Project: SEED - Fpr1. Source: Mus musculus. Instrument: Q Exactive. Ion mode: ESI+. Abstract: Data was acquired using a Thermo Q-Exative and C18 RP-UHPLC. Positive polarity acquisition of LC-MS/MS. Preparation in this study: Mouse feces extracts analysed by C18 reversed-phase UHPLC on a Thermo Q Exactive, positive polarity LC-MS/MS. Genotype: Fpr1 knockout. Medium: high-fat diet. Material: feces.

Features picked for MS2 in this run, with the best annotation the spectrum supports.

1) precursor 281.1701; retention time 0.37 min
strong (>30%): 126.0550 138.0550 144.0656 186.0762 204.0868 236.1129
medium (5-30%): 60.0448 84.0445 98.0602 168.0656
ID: C11H25N2O6+; most likely C11H21NO6 as [M+NH4]+. No structure assigned. Class: Organooxygen compounds.
Ranked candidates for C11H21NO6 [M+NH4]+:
CC(=O)NC1C(OC(C)C)OC(CO)C(O)C1O, p=0.41
CCCOC1OC(CO)C(O)C(O)C1NC(C)=O, p=0.26
not listed, p=0.33
Annotated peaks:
60.0448: C2H6NO+
84.0445: C4H6NO+
98.0602: C5H8NO+
126.0550: C6H8NO2+
138.0550: C7H8NO2+
144.0656: C6H10NO3+
168.0656: C8H10NO3+
186.0762: C8H12NO4+ loss of C3H13NO2
204.0868: C8H14NO5+ loss of C3H11NO
236.1129: C9H18NO6+ loss of C2H7N

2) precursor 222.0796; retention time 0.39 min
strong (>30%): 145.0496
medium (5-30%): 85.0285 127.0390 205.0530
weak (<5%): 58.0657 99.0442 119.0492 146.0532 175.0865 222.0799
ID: The ion is C8H16NO4S+.
Annotated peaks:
85.0285: C4H5O2+
99.0442: C5H7O2+
127.0390: C6H7O3+ loss of C2H9NOS
145.0496: C6H9O4+ loss of C2H7NS
205.0530: C8H13O4S+ loss of NH3
222.0799: C8H16NO4S+ precursor

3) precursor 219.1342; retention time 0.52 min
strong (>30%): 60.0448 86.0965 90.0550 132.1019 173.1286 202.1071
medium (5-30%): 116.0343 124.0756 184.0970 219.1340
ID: C9H19N2O4+; most likely C9H18N2O4 as [M+H]+. No structure assigned. Class: Carboxylic acids and derivatives.
Ranked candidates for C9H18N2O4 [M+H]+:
Pantothenamide, CC(C)(CO)C(O)C(=O)NCCC(N)=O, p=0.47
CC(C)(CN)C(O)C(=O)NCCC(=O)O, p=0.04
not listed, p=0.49
Annotated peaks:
60.0448: C2H6NO+
86.0965: C5H12N+
90.0550: C3H8NO2+
116.0343: C4H6NO3+
124.0756: C7H10NO+ loss of C2H9NO3
132.1019: C6H14NO2+ loss of C3H5NO2
173.1286: C8H17N2O2+ loss of CH2O2
184.0970: C9H14NO3+ loss of H2O + NH3
202.1071: C9H16NO4+ loss of NH3
219.1340: C9H19N2O4+ precursor

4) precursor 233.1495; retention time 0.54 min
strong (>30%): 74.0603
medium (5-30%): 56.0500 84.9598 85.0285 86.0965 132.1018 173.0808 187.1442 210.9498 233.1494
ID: C10H21N2O4+; most likely C10H20N2O4 as [M+H]+. No structure assigned. Class: Carboxylic acids and derivatives.
Annotated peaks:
56.0500: C3H6N+
74.0603: C3H8NO+
85.0285: C4H5O2+
86.0965: C5H12N+
132.1018: C6H14NO2+
173.0808: C8H13O4+ loss of C2H8N2
187.1442: C9H19N2O2+ loss of CH2O2
233.1494: C10H21N2O4+ precursor

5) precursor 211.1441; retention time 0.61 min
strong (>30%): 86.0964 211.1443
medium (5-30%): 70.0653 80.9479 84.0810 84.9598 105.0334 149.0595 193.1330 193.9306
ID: The ion is C11H19N2O2+. Class: Carboxylic acids and derivatives.
Annotated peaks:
70.0653: C4H8N+
84.0810: C5H10N+
86.0964: C5H12N+
105.0334: C7H5O+
193.1330: C11H17N2O+ loss of H2O
211.1443: C11H19N2O2+ precursor

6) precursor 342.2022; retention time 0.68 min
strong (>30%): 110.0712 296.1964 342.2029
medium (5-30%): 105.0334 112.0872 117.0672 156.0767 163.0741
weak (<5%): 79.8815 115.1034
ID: Tentative composition C16H28N3O5+. Another ion of the same compound would help confirm this.
Annotated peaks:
105.0334: C7H5O+
110.0712: C5H8N3+
112.0872: C5H10N3+
156.0767: C6H10N3O2+
163.0741: C8H9N3O+•
296.1964: C15H26N3O3+ loss of CH2O2
342.2029: C16H28N3O5+ precursor

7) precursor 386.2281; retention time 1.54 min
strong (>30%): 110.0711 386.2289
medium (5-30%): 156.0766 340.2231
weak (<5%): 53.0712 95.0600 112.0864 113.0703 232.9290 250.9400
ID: Tentative composition C18H32N3O6+. Class: Carboxylic acids and derivatives.
Annotated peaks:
95.0600: C5H7N2+
110.0711: C5H8N3+
112.0864: C5H10N3+
113.0703: C5H9N2O+
156.0766: C6H10N3O2+
340.2231: C17H30N3O4+ loss of CH2O2
386.2289: C18H32N3O6+ precursor

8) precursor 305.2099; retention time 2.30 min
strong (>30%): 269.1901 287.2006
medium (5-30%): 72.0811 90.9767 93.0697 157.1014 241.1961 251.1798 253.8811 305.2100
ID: The ion is C19H29O3+.
Ranked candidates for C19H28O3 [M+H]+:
7a hydroxy dhea, CC12CCC3C(C(O)C=C4CC(O)CCC43C)C1CCC2=O, p=0.15
CC12CCC(O)CC1=CCC1C2CCC2(C)C(=O)CC(O)C12, p=0.07
CC12CCC34OCC35CCC(O)CC5CCC4C1CCC2=O, p=0.03
not listed, p=0.75
Annotated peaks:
93.0697: C7H9+
157.1014: C12H13+
251.1798: C19H23+ loss of 3 H2O
269.1901: C19H25O+ loss of 2 H2O
287.2006: C19H27O2+ loss of H2O
305.2100: C19H29O3+ precursor

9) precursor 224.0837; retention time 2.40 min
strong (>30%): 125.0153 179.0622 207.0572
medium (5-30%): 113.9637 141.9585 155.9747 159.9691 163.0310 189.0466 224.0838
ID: The ion is C12H15ClNO+. Class: Benzene and substituted derivatives.
Annotated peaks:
125.0153: C7H6Cl+ loss of C5H9NO
163.0310: C10H8Cl+ loss of C2H7NO
179.0622: C11H12Cl+ loss of CH3NO
189.0466: C12H10Cl+ loss of H2O + NH3
207.0572: C12H12ClO+ loss of NH3
224.0838: C12H15ClNO+ precursor

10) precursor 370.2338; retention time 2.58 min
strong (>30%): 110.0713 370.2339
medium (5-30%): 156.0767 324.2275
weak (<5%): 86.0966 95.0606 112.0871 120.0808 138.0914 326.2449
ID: Tentative composition C18H32N3O5+. Class: Carboxylic acids and derivatives.
Annotated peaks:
95.0606: C5H7N2+
110.0713: C5H8N3+
112.0871: C5H10N3+
138.0914: C8H12NO+
156.0767: C6H10N3O2+
324.2275: C17H30N3O3+ loss of CH2O2
326.2449: C17H32N3O3+ loss of CO2
370.2339: C18H32N3O5+ precursor

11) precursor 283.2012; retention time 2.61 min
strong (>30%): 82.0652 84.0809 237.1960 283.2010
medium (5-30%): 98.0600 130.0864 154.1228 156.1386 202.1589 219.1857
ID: The ion is C15H27N2O3+. Class: Carboxylic acids and derivatives.
Annotated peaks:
82.0652: C5H8N+
84.0809: C5H10N+
98.0600: C5H8NO+
130.0864: C6H12NO2+
154.1228: C9H16NO+
156.1386: C9H18NO+
202.1589: C14H20N+ loss of CH7NO3
219.1857: C14H23N2+ loss of CH2O2 + H2O
237.1960: C14H25N2O+ loss of CH2O2
283.2010: C15H27N2O3+ precursor

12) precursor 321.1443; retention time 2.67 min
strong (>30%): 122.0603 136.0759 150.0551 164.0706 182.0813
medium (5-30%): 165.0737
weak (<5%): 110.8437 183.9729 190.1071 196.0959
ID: The ion is C16H21N2O5+.
Annotated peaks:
122.0603: C7H8NO+
136.0759: C8H10NO+
150.0551: C8H8NO2+
164.0706: C9H10NO2+
182.0813: C9H12NO3+
196.0959: C10H14NO3+

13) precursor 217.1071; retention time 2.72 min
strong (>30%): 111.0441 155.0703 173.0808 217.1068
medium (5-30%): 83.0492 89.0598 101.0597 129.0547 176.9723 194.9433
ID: The ion is C10H17O5+.
Annotated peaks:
83.0492: C5H7O+
89.0598: C4H9O2+
101.0597: C5H9O2+
111.0441: C6H7O2+
129.0547: C6H9O3+ loss of C4H8O2
155.0703: C8H11O3+ loss of C2H6O2
173.0808: C8H13O4+ loss of C2H4O
217.1068: C10H17O5+ precursor

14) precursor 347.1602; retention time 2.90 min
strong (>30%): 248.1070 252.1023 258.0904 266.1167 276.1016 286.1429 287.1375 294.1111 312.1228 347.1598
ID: C18H23N2O5+ fits the precursor and fragments; [M+H]+ of C18H22N2O5. Structure not assigned.
Annotated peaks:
248.1070: C17H14NO+ loss of CH9NO4
252.1023: C16H14NO2+ loss of C2H9NO3
258.0904: C18H12NO+ loss of H11NO4
266.1167: C17H16NO2+ loss of CH7NO3
276.1016: C18H14NO2+ loss of H9NO3
286.1429: C17H20NO3+ loss of CH3NO2
294.1111: C18H16NO3+ loss of 2 H2O + NH3
312.1228: C18H18NO4+ loss of H2O + NH3
347.1598: C18H23N2O5+ precursor

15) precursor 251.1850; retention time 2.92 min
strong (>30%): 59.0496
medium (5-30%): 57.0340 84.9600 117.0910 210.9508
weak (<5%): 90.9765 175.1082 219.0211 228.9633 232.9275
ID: C12H27O5+; most likely C12H26O5 as [M+H]+. No structure assigned. Class: Organooxygen compounds.
Ranked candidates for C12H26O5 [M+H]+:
Tetrapropylene glycol, CC(O)COC(C)COC(C)COC(C)CO, p=0.54
CC(O)COCC(C)OC(C)COCC(C)O, p=0.07
1-[2-[2-(2-hydroxypropoxy)propoxy]propoxy]propan-2-ol, CC(O)COCC(C)OCC(C)OCC(C)O, p=0.06
3-[3-[3-(3-hydroxypropoxy)propoxy]propoxy]propan-1-ol, OCCCOCCCOCCCOCCCO, p=0.04
not listed, p=0.29
Annotated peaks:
57.0340: C3H5O+
59.0496: C3H7O+
117.0910: C6H13O2+

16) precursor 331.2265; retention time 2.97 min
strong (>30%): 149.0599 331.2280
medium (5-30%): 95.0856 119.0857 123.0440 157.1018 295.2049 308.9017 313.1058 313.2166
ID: The ion is C21H31O3+.
Annotated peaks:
95.0856: C7H11+
119.0857: C9H11+
123.0440: C7H7O2+
149.0599: C9H9O2+
157.1018: C12H13+
295.2049: C21H27O+ loss of 2 H2O
313.2166: C21H29O2+ loss of H2O
331.2280: C21H31O3+ precursor

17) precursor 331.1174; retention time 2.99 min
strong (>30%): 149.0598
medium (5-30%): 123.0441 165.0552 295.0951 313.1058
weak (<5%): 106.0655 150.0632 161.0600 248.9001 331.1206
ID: C18H19O6+; most likely C18H18O6 as [M+H]+. No structure assigned. Class: Furanoid lignans.
Ranked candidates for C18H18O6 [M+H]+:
3,4-bis[(3,4-dihydroxyphenyl)methyl]oxolan-2-one, O=C1OCC(Cc2ccc(O)c(O)c2)C1Cc1ccc(O)c(O)c1, p=0.13
O=C1OCC(Cc2cc(O)cc(O)c2)C1Cc1cc(O)cc(O)c1 (in silico), p=0.06
not listed, p=0.81
Annotated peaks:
123.0441: C7H7O2+
149.0598: C9H9O2+
165.0552: C9H9O3+
313.1058: C18H17O5+ loss of H2O
331.1206: C18H19O6+ precursor

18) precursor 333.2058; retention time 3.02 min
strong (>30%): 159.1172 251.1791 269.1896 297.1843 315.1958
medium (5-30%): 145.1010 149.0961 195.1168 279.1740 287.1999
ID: C20H29O4+; most likely C20H28O4 as [M+H]+. No structure assigned.
Annotated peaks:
145.1010: C11H13+
149.0961: C10H13O+
159.1172: C12H15+
251.1791: C19H23+ loss of CH6O4
269.1896: C19H25O+ loss of CH2O2 + H2O
279.1740: C20H23O+ loss of 3 H2O
287.1999: C19H27O2+ loss of CH2O2
297.1843: C20H25O2+ loss of 2 H2O
315.1958: C20H27O3+ loss of H2O

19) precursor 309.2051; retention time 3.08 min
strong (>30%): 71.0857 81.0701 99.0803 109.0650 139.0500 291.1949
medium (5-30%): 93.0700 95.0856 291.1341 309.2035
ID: Level 4: C18H29O4+.
Annotated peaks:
71.0857: C5H11+
81.0701: C6H9+
93.0700: C7H9+
95.0856: C7H11+
99.0803: C6H11O+
109.0650: C7H9O+
291.1949: C18H27O3+ loss of H2O
309.2035: C18H29O4+ precursor

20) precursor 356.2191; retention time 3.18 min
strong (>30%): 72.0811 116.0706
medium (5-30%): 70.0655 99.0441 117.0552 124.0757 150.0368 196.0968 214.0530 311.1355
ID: C17H30N3O5+; most likely C17H29N3O5 as [M+H]+. No structure assigned. Class: Carboxylic acids and derivatives.
Annotated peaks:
70.0655: C4H8N+
72.0811: C4H10N+
99.0441: C5H7O2+
116.0706: C5H10NO2+
117.0552: C5H9O3+
124.0757: C7H10NO+
196.0968: C10H14NO3+

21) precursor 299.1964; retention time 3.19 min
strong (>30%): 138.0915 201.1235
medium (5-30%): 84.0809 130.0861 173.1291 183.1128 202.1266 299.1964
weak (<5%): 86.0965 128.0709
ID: Tentative composition C15H27N2O4+. Class: Carboxylic acids and derivatives.
Annotated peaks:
84.0809: C5H10N+
130.0861: C6H12NO2+
138.0915: C8H12NO+
173.1291: C8H17N2O2+
183.1128: C9H15N2O2+
201.1235: C9H17N2O3+ loss of C6H10O
299.1964: C15H27N2O4+ precursor

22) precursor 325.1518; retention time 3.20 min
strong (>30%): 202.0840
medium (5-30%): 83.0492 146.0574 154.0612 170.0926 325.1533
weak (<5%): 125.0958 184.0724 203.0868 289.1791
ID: The ion is C17H22N2NaO3+. Another ion of the same compound would help confirm this.
Annotated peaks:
83.0492: C5H7O+
146.0574: C7H9NNaO+
184.0724: C10H11NNaO+
202.0840: C10H13NNaO2+
325.1533: C17H22N2NaO3+ precursor

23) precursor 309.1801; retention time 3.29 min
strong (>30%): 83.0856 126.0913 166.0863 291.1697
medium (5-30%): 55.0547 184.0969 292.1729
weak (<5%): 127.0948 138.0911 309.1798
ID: Level 4: C16H24N2O4 | [M+H]+.
Annotated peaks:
55.0547: C4H7+
83.0856: C6H11+
126.0913: C7H12NO+
138.0911: C8H12NO+
166.0863: C9H12NO2+
184.0969: C9H14NO3+
291.1697: C16H23N2O3+ loss of H2O
309.1798: C16H25N2O4+ precursor

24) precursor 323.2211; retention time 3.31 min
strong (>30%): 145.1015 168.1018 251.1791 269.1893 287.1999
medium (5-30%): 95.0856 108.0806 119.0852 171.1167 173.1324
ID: C19H31O4+; most likely C19H30O4 as [M+H]+. No structure assigned.
Annotated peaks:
95.0856: C7H11+
119.0852: C9H11+
145.1015: C11H13+
171.1167: C13H15+
173.1324: C13H17+
251.1791: C19H23+ loss of H8O4
269.1893: C19H25O+ loss of 3 H2O
287.1999: C19H27O2+ loss of 2 H2O

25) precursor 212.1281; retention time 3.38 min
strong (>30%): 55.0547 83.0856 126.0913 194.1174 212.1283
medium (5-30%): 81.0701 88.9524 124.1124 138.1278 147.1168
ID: The ion is C11H18NO3+.
Annotated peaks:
55.0547: C4H7+
81.0701: C6H9+
83.0856: C6H11+
124.1124: C8H14N+ loss of C3H4O3
126.0913: C7H12NO+ loss of C4H6O2
138.1278: C9H16N+ loss of C2H2O3
194.1174: C11H16NO2+ loss of H2O
212.1283: C11H18NO3+ precursor

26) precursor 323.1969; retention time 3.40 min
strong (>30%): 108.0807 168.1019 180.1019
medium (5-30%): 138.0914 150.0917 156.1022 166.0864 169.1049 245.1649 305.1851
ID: Tentative composition C17H27N2O4+.
Annotated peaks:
108.0807: C7H10N+
138.0914: C8H12NO+
150.0917: C9H12NO+
156.1022: C8H14NO2+
166.0864: C9H12NO2+
168.1019: C9H14NO2+
180.1019: C10H14NO2+
245.1649: C15H21N2O+ loss of C2H6O3
305.1851: C17H25N2O3+ loss of H2O

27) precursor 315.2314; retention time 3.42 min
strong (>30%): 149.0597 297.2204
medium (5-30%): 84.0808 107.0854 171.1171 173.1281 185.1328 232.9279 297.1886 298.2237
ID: Ion C21H31O2+; neutral C21H30O2, RDBE 7; structure open.
Annotated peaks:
107.0854: C8H11+
149.0597: C9H9O2+
171.1171: C13H15+
185.1328: C14H17+
297.2204: C21H29O+ loss of H2O

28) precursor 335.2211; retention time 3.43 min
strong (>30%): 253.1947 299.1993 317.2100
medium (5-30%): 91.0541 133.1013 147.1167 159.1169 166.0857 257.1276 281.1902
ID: The ion is C20H31O4+.
Annotated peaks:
91.0541: C7H7+
133.1013: C10H13+
147.1167: C11H15+
159.1169: C12H15+
253.1947: C19H25+ loss of CH6O4
281.1902: C20H25O+ loss of 3 H2O
299.1993: C20H27O2+ loss of 2 H2O
317.2100: C20H29O3+ loss of H2O

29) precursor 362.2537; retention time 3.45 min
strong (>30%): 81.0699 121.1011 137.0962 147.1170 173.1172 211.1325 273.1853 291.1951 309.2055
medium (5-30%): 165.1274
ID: The ion is C18H36NO6+.
Annotated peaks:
81.0699: C6H9+
121.1011: C9H13+
137.0962: C9H13O+
147.1170: C11H15+
165.1274: C11H17O+
173.1172: C9H17O3+
273.1853: C18H25O2+ loss of H11NO4
291.1951: C18H27O3+ loss of H9NO3
309.2055: C18H29O4+ loss of 2 H2O + NH3

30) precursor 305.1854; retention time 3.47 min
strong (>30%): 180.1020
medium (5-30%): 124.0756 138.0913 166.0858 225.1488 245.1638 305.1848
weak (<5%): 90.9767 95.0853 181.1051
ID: The ion is C17H25N2O3+.
Annotated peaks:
124.0756: C7H10NO+
138.0913: C8H12NO+
166.0858: C9H12NO2+
180.1020: C10H14NO2+
225.1488: C13H21O3+ loss of C4H4N2
245.1638: C15H21N2O+ loss of C2H4O2
305.1848: C17H25N2O3+ precursor
